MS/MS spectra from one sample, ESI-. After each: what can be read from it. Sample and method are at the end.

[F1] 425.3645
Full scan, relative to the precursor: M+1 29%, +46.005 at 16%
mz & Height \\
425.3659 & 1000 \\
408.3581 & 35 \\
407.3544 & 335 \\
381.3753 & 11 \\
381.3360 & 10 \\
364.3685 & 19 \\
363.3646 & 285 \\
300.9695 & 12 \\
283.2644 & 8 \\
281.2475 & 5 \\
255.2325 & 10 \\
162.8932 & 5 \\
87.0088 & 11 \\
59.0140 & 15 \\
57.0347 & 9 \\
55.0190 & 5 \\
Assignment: The ion is C26H49O4-. Likely class: Fatty Acyls. It comes off at 6.5 min. CE 28.
Peak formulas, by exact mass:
  59.0140 C2H3O2-
  363.3646 C25H47O- (loss of CH2O3)
  407.3544 C26H47O3- (loss of H2O)
  425.3659 C26H49O4- (precursor)

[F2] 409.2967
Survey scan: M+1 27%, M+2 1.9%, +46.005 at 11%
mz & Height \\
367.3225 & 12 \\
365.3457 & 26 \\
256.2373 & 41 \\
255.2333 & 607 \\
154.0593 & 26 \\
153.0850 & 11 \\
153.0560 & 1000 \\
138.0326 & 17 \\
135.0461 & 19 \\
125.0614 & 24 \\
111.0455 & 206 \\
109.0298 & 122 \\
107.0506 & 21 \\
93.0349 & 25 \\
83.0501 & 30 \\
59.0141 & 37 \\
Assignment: The ion is C24H41O5-. Likely class: Fatty Acyls. It comes off at 6.5 min. CE 28.
Peak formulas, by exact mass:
  109.0298 C6H5O2-
  111.0455 C6H7O2-
  153.0560 C8H9O3-
  255.2333 C16H31O2-

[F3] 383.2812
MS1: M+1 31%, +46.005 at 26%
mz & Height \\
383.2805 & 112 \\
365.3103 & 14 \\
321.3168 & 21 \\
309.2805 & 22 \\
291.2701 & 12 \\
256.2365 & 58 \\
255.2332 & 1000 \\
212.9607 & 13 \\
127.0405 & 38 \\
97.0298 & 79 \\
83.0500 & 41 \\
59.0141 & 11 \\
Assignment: Tentative composition C22H39O5-. It comes off at 6.6 min. CE 28.
Peak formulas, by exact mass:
  83.0500 C5H7O-
  97.0298 C5H5O2-
  255.2332 C16H31O2-
  383.2805 C22H39O5- (precursor)

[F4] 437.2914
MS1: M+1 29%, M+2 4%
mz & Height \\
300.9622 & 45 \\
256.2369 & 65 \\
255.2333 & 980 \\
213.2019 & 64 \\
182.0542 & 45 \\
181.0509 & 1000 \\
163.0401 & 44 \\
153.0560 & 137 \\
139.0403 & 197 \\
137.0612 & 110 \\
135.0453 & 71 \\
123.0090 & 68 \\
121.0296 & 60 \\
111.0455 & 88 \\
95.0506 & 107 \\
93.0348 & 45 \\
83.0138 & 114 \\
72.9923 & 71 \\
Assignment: The ion is C25H41O6-. It comes off at 6.6 min. CE 28.
Peak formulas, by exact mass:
  72.9923 C2HO3-
  83.0138 C4H3O2-
  93.0348 C6H5O-
  95.0506 C6H7O-
  111.0455 C6H7O2-
  121.0296 C7H5O2-
  135.0453 C8H7O2-
  137.0612 C8H9O2-
  139.0403 C7H7O3-
  153.0560 C8H9O3-
  163.0401 C9H7O3-
  181.0509 C9H9O4-
  255.2333 C16H31O2-

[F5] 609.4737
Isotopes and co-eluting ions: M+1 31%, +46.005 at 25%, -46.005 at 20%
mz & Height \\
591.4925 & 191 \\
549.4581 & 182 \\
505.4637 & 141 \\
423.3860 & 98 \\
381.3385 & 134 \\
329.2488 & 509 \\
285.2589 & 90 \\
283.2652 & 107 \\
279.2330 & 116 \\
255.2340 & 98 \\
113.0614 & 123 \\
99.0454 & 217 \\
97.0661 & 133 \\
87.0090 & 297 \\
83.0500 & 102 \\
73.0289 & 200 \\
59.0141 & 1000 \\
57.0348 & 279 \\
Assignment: The ion is best explained as C36H65O7-. It comes off at 6.6 min. CE 28.
Peak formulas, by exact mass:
  57.0348 C3H5O-
  59.0141 C2H3O2-
  73.0289 C3H5O2-
  83.0500 C5H7O-
  87.0090 C3H3O3-
  97.0661 C6H9O-
  99.0454 C5H7O2-
  113.0614 C6H9O2-
  255.2340 C16H31O2-
  279.2330 C18H31O2-
  283.2652 C18H35O2-
  285.2589 C21H33-
  329.2488 C22H33O2-
  381.3385 C24H45O3-
  423.3860 C27H51O3-
  505.4637 C33H61O3-

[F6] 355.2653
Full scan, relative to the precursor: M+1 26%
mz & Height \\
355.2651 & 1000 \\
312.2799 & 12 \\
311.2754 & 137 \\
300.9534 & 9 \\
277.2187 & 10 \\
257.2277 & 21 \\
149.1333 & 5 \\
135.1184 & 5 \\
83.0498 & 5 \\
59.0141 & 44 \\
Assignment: The ion is C24H35O2-. Likely class: Fatty Acyls. It comes off at 6.6 min. CE 28.
Peak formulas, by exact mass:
  59.0141 C2H3O2-
  257.2277 C19H29- (loss of C5H6O2)
  277.2187 C18H29O2- (loss of C6H6)
  311.2754 C23H35- (loss of CO2)
  355.2651 C24H35O2- (precursor)

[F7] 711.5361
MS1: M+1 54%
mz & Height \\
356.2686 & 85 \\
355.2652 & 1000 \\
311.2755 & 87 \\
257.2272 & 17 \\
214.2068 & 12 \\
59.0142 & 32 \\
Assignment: The ion is C48H71O4-. Another ion of the same compound would help confirm this. It comes off at 6.7 min. CE 28.
Peak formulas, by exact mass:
  311.2755 C23H35-
  355.2652 C24H35O2-

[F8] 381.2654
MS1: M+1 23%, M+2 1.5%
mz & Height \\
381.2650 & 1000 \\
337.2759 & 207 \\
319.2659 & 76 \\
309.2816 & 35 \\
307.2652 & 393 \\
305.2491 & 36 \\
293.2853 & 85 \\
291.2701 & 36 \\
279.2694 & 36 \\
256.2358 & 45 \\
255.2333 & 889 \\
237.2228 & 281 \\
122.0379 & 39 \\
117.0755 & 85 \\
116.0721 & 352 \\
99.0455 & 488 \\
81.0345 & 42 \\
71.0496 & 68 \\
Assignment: Likely formula C22H38O5 ([M-H]-, ion C22H37O5-). It comes off at 6.7 min. CE 28.
Peak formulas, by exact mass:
  71.0496 C4H7O-
  81.0345 C5H5O-
  99.0455 C5H7O2-
  237.2228 C16H29O-
  255.2333 C16H31O2-
  279.2694 C19H35O-
  291.2701 C20H35O- (loss of C2H2O4)
  293.2853 C20H37O- (loss of C2O4)
  305.2491 C20H33O2- (loss of C2H4O3)
  307.2652 C20H35O2- (loss of C2H2O3)
  319.2659 C21H35O2- (loss of CH2O3)
  337.2759 C21H37O3- (loss of CO2)
  381.2650 C22H37O5- (precursor)

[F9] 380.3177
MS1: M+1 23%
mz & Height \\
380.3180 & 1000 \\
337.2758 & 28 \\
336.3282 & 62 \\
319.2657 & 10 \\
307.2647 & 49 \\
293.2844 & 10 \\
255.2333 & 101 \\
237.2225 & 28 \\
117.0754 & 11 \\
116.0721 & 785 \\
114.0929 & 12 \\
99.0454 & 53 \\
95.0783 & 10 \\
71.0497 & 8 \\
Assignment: Likely formula C23H43NO3 ([M-H]-, ion C23H42NO3-). Likely class: Carboxylic acids and derivatives. It comes off at 6.7 min. CE 28.
Peak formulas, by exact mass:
  99.0454 C5H7O2-
  116.0721 C5H10NO2-
  255.2333 C16H31O2-
  307.2647 C20H35O2- (loss of C3H7NO)
  336.3282 C22H42NO- (loss of CO2)
  380.3180 C23H42NO3- (precursor)

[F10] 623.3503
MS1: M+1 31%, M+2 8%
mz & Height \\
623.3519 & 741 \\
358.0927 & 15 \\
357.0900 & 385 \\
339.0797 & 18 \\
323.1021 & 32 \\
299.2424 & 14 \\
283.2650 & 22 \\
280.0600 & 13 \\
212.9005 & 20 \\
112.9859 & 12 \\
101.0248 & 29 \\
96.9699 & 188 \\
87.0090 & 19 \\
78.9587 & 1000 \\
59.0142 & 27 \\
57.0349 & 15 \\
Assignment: Unknown. It comes off at 6.7 min. CE 28.

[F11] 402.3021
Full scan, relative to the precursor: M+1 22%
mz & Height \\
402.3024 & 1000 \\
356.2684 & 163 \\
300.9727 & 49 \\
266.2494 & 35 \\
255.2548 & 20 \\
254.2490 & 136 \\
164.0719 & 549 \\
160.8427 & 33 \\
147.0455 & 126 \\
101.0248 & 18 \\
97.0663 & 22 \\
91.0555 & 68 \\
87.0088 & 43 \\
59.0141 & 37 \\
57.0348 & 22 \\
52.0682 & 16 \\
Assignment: The ion is C25H40NO3-. Likely class: Carboxylic acids and derivatives. It comes off at 6.7 min. CE 28.
Peak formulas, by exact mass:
  57.0348 C3H5O-
  59.0141 C2H3O2-
  87.0088 C3H3O3-
  91.0555 C7H7-
  147.0455 C9H7O2-
  164.0719 C9H10NO2-
  254.2490 C16H32NO-
  266.2494 C17H32NO-
  402.3024 C25H40NO3- (precursor)

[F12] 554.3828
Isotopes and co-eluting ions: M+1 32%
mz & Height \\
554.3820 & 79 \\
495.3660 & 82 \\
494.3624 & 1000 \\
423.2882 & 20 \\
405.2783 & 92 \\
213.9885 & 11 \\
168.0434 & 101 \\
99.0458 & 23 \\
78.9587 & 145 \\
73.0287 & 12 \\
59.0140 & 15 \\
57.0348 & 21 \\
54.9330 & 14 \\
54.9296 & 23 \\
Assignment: The ion is C27H57NO8P-. It comes off at 6.7 min. CE 28.
Peak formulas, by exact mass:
  78.9587 O3P-
  168.0434 C4H11NO4P-
  405.2783 C21H42O5P-
  494.3624 C25H53NO6P- (loss of C2H4O2)
  554.3820 C27H57NO8P- (precursor)

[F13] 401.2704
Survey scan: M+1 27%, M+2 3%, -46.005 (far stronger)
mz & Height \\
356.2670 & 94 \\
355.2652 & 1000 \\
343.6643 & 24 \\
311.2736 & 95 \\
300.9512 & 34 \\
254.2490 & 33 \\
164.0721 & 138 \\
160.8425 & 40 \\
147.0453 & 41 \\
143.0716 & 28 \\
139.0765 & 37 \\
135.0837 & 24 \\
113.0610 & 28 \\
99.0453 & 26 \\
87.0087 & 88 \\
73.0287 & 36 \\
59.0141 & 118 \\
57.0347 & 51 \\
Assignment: The ion is C25H37O4-. It comes off at 6.7 min. CE 28.
Peak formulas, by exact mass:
  57.0347 C3H5O-
  59.0141 C2H3O2-
  87.0087 C3H3O3-
  147.0453 C9H7O2-
  311.2736 C23H35- (loss of C2H2O4)
  355.2652 C24H35O2- (loss of CH2O2)

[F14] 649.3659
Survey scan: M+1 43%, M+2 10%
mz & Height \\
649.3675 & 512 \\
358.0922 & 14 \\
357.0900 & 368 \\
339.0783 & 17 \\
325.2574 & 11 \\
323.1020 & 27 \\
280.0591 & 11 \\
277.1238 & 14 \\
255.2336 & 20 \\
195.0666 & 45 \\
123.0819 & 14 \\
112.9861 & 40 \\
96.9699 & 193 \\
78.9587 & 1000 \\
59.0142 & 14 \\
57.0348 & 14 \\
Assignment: No confident match or formula. It comes off at 6.7 min. CE 28.

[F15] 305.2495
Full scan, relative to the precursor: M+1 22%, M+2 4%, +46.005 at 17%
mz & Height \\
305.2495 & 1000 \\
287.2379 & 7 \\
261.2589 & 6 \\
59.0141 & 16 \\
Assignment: Likely formula C20H34O2 ([M-H]-, ion C20H33O2-). Likely class: Fatty Acyls. It comes off at 6.7 min. CE 28.
Peak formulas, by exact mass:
  59.0141 C2H3O2-
  261.2589 C19H33- (loss of CO2)
  287.2379 C20H31O- (loss of H2O)
  305.2495 C20H33O2- (precursor)

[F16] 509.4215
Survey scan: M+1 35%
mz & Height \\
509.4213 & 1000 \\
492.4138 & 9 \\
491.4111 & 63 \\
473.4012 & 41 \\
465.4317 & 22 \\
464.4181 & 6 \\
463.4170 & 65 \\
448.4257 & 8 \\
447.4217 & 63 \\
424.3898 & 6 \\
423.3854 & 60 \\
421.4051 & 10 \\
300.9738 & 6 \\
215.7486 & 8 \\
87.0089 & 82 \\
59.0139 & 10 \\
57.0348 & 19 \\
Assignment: The ion is C31H57O5-. It comes off at 6.7 min. CE 28.
Peak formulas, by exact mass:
  57.0348 C3H5O-
  59.0139 C2H3O2-
  87.0089 C3H3O3-
  421.4051 C28H53O2- (loss of C3H4O3)
  423.3854 C27H51O3- (loss of C4H6O2)
  447.4217 C30H55O2- (loss of CH2O3)
  463.4170 C30H55O3- (loss of CH2O2)
  465.4317 C30H57O3- (loss of CO2)
  473.4012 C31H53O3- (loss of 2 H2O)
  491.4111 C31H55O4- (loss of H2O)
  509.4213 C31H57O5- (precursor)

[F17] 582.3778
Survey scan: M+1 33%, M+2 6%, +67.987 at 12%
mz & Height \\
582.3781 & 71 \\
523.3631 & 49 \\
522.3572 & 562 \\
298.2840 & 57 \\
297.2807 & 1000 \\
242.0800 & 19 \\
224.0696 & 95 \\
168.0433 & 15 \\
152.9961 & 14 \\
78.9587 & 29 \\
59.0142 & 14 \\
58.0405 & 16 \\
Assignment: Level 3: LPC 19:0 | C27H56NO7P | [M+HCOO]-. The spectrum gives chain length, not branching or attachment site. It comes off at 6.7 min. CE 28.
Peak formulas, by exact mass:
  224.0696 C7H15NO5P-
  297.2807 C19H37O2-
  522.3572 C26H53NO7P- (loss of C2H4O2)
  582.3781 C28H57NO9P- (precursor)

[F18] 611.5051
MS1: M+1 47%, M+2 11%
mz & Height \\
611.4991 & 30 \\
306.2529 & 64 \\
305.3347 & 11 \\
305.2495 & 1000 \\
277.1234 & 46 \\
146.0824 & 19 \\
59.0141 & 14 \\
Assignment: The ion is C40H67O4-. Likely class: Fatty Acyls. Another ion of the same compound would help confirm this. It comes off at 6.7 min. CE 28.
Peak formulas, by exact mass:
  305.2495 C20H33O2-
  611.4991 C40H67O4- (precursor)

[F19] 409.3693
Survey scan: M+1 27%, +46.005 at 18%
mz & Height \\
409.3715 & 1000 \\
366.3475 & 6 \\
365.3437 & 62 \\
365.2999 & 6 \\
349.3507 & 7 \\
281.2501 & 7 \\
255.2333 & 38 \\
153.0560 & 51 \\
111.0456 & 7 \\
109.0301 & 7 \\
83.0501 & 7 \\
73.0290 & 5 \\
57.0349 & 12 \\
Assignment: The ion is C26H49O3-. It comes off at 6.7 min. CE 28.
Peak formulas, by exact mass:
  57.0349 C3H5O-
  73.0290 C3H5O2-
  83.0501 C5H7O-
  109.0301 C6H5O2-
  111.0456 C6H7O2-
  255.2333 C16H31O2-
  281.2501 C18H33O2-
  365.3437 C24H45O2- (loss of C2H4O)
  409.3715 C26H49O3- (precursor)

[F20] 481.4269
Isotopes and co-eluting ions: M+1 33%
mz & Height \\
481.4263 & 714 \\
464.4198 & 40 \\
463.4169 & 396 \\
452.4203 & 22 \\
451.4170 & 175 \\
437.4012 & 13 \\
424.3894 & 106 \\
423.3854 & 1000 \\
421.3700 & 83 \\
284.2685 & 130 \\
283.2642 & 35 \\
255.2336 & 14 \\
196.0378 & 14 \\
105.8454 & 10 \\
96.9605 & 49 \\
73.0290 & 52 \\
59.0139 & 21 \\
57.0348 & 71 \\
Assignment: The ion is C30H57O4-. It comes off at 6.7 min. CE 28.
Peak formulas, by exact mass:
  57.0348 C3H5O-
  73.0290 C3H5O2-
  421.3700 C27H49O3- (loss of C3H8O)
  423.3854 C27H51O3- (loss of C3H6O)
  451.4170 C29H55O3- (loss of CH2O)
  463.4169 C30H55O3- (loss of H2O)
  481.4263 C30H57O4- (precursor)

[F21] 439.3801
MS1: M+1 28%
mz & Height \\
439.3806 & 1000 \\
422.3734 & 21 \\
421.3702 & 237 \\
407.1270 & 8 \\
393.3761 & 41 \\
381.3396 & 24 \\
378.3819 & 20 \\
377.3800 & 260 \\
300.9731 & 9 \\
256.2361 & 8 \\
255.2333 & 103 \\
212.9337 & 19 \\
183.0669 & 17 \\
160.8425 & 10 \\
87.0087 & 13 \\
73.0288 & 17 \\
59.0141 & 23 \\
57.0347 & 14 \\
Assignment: The ion is C27H51O4-. It comes off at 6.7 min. CE 28.
Peak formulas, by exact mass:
  57.0347 C3H5O-
  59.0141 C2H3O2-
  73.0288 C3H5O2-
  87.0087 C3H3O3-
  255.2333 C16H31O2-
  377.3800 C26H49O- (loss of CH2O3)
  381.3396 C24H45O3- (loss of C3H6O)
  393.3761 C26H49O2- (loss of CH2O2)
  421.3702 C27H49O3- (loss of H2O)
  439.3806 C27H51O4- (precursor)

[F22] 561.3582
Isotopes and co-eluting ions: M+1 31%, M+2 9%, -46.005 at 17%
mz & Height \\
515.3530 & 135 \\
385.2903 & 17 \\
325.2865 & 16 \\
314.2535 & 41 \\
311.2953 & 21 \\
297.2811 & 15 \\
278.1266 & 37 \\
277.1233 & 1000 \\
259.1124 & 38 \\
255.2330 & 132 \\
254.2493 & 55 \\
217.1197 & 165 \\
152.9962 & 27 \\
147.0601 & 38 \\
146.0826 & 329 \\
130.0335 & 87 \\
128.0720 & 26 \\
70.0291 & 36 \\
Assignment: The ion is C28H53N2O7S-. It comes off at 6.7 min. CE 28.
Peak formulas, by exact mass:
  130.0335 C5H8NOS-
  146.0826 C6H12NO3-
  217.1197 C9H17N2O4-
  254.2493 C16H32NO-
  255.2330 C16H31O2-
  314.2535 C18H36NOS-
  515.3530 C27H51N2O5S- (loss of CH2O2)

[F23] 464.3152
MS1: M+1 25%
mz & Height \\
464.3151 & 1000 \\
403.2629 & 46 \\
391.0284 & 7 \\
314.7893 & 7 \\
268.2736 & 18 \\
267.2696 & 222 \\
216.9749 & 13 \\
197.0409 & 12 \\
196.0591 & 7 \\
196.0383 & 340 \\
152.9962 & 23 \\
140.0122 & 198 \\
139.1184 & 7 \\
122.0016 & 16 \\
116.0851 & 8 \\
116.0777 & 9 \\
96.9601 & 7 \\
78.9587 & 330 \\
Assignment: The ion is C23H47NO6P-. Likely class: Glycerophospholipids. It comes off at 6.8 min. CE 28.
Peak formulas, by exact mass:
  78.9587 O3P-
  122.0016 C2H5NO3P-
  140.0122 C2H7NO4P-
  152.9962 C3H6O5P-
  196.0383 C5H11NO5P-
  267.2696 C18H35O-
  403.2629 C21H40O5P- (loss of C2H7NO)
  464.3151 C23H47NO6P- (precursor)

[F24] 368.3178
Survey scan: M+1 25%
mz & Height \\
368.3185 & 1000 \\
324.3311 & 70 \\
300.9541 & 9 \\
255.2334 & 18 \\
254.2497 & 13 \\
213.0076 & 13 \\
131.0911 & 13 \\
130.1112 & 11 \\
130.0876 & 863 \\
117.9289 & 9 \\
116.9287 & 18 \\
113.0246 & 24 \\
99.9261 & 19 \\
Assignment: Likely formula C22H43NO3 ([M-H]-, ion C22H42NO3-). Likely class: Carboxylic acids and derivatives. It comes off at 6.8 min. CE 28.
Possible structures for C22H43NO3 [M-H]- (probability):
  Leu-C16:0, CCCCCCCCCCCCCCCC(=O)NC(CC(C)C)C(=O)O, p=30%
  N-Palmitoyl isoleucine, CCCCCCCCCCCCCCCC(=O)NC(C(=O)O)C(C)CC, p=13%
  6-(hexadecanoylamino)hexanoic acid, CCCCCCCCCCCCCCCC(=O)NCCCCCC(=O)O, p=4%
  other, p=53%
Peak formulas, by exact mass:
  130.0876 C6H12NO2-
  368.3185 C22H42NO3- (precursor)

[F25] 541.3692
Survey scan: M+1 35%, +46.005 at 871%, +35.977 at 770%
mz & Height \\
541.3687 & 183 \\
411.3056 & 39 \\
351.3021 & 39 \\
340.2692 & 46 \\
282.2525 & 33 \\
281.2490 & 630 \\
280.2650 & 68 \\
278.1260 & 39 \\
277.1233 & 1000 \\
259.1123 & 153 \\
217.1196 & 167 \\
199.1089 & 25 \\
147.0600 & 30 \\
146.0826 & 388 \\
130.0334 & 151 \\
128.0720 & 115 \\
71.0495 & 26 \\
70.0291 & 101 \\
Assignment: Likely formula C29H54N2O5S ([M-H]-, ion C29H53N2O5S-). It comes off at 6.8 min. CE 28.
Peak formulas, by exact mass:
  70.0291 C3H4NO-
  128.0720 C6H10NO2-
  130.0334 C5H8NOS-
  146.0826 C6H12NO3-
  217.1196 C9H17N2O4-
  280.2650 C18H34NO-
  281.2490 C18H33O2-
  340.2692 C20H38NOS-
  541.3687 C29H53N2O5S- (precursor)

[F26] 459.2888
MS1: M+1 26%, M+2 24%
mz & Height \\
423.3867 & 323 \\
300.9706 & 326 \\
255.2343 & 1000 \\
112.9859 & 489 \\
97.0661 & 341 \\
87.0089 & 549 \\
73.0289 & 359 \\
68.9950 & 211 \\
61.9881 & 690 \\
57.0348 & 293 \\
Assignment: The ion is C25H44ClO5-. Another ion of the same compound would help confirm this. It comes off at 6.8 min. CE 28.
Peak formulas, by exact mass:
  57.0348 C3H5O-
  73.0289 C3H5O2-
  87.0089 C3H3O3-
  97.0661 C6H9O-
  255.2343 C16H31O2-

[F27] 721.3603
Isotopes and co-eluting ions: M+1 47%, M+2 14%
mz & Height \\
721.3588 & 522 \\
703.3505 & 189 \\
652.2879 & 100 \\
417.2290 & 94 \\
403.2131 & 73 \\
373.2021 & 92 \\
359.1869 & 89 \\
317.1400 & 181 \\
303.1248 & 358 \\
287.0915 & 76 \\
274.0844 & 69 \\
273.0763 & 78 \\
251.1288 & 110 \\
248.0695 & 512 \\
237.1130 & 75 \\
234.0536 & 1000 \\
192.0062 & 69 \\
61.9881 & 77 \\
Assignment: Level 4: C40H49F3N4O5 | [M-H]-. It comes off at 6.8 min. CE 28.
Peak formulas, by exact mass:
  237.1130 C13H17O4-
  251.1288 C14H19O4-
  273.0763 C15H13O5-
  373.2021 C22H29O5-
  703.3505 C40H46F3N4O4- (loss of H2O)
  721.3588 C40H48F3N4O5- (precursor)

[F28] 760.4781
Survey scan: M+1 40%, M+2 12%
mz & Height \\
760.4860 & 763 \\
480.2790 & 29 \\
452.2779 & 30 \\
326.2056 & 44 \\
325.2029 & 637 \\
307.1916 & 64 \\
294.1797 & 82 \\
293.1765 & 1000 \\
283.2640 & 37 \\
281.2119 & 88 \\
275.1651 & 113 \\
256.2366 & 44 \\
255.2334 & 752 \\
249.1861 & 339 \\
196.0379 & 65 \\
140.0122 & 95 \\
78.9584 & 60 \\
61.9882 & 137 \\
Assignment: Level 3: C39H72NO11P | [M-H]- | PE 34:3;O3 or isomer. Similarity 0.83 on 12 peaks. It comes off at 6.8 min. CE 28.
Peak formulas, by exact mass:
  196.0379 C5H11NO5P-
  249.1861 C16H25O2-
  255.2334 C16H31O2-
  275.1651 C17H23O3-
  293.1765 C17H25O4-
  307.1916 C18H27O4-
  325.2029 C18H29O5-
  760.4860 C39H71NO11P- (precursor)

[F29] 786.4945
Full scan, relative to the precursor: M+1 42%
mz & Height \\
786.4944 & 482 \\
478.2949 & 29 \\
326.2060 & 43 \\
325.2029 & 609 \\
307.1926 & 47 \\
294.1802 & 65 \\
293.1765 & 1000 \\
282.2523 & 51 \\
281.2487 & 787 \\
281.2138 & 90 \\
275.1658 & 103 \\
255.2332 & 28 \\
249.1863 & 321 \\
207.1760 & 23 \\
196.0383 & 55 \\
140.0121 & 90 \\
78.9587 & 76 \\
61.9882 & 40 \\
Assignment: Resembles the [M-H]- spectrum of PE 34:3;O3 (m/z 760.4770); the precursor differs by +C2H2. Ion C41H73NO11P-, neutral C41H74NO11P. Reads as C2H2 more (two carbons and a double bond). The link is tentative. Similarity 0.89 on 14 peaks. It comes off at 6.8 min. CE 28.
Peak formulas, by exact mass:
  196.0383 C5H11NO5P-
  249.1863 C16H25O2-
  255.2332 C16H31O2-
  275.1658 C17H23O3-
  281.2138 C17H29O3-
  281.2487 C18H33O2-
  293.1765 C17H25O4-
  307.1926 C18H27O4-
  325.2029 C18H29O5-
  786.4944 C41H73NO11P- (precursor)

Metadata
Sample origin: Mus musculus
Acquired on: Thermo Q Exactive HF hybrid Orbitrap
Sample: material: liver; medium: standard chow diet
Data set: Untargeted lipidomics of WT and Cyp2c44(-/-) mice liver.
